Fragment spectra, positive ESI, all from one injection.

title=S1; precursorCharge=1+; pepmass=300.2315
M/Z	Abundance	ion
159.0673	151	C10H9NO+•
172.0757	72	C11H10NO+
173.0805	11
184.0745	21
214.1203	5
298.2151	26
300.2310	999	C20H30NO+ (precursor)
END
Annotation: Ion C20H30NO+, likely [M+H]+ of C20H29NO; structure open. Likely class: Quinolines and derivatives. Observed at 421 s.
Structure candidates for C20H29NO [M+H]+, most likely first: 2-Undecyl-4(1H)-quinolinone, CCCCCCCCCCCc1cc(=O)c2ccccc2[nH]1 (49%); something else (51%)

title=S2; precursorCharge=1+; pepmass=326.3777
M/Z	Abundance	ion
71.0844	5
85.1013	8
184.2052	21	C12H26N+
186.2209	247	C12H28N+
326.3774	999	C22H48N+ (precursor)
END
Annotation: Ion formula C22H48N+; adduct and structure open. Likely class: Organonitrogen compounds. Observed at 426 s.

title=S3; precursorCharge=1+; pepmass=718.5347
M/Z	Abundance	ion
83.0856	58	C6H11+
95.0838	63
107.0835	36
121.1029	37
123.0458	28
135.0024	62
151.1476	51	C11H19+
200.9509	56
239.2378	69
265.2532	56	C18H33O+
270.9767	32
310.9337	71
378.9192	34
436.2794	28
575.5061	247
577.5203	999	C37H69O4+
578.5259	365
579.5287	84
END
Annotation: PE 34:1, C39H76NO8P, [M+H]+; phosphatidylethanolamine by its class-specific fragments. Observed at 474 s.

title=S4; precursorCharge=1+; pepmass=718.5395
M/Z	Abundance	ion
69.0690	51	C5H9+
95.0854	77	C7H11+
109.1014	62	C8H13+
121.0996	50
123.1144	43
134.9997	61
137.1310	37
174.9529	45
200.9544	57
239.2369	73	C16H31O+
247.2447	45
265.2509	100
308.2938	60	C20H38NO+
313.2721	45	C19H37O3+
339.2928	43
575.5015	270	C37H67O4+
577.5173	999	C37H69O4+
716.4644	45
END
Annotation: PE 34:1, C39H76NO8P, [M+H]+; phosphatidylethanolamine by its class-specific fragments. Observed at 516 s.

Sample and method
Source: Pseudomonas aeruginosa
Acquired on: impact HD
Preparation in this study: Static 48 h culture at 37 C in SCFM2; extracted with ethyl acetate:methanol, resuspended in methanol; Kinetex C18 UPLC, 9 min water-acetonitrile gradient, Bruker maXis II qTOF, positive ESI data-dependent MS/MS.
Time: 48 h
Medium: dialyzed bovine submaxillary mucin SCFM2 artificial sputum medium
Extract: ethyl acetate:methanol 1:1
Strain: SH2D
Origin: cystic fibrosis clinical isolate
Title: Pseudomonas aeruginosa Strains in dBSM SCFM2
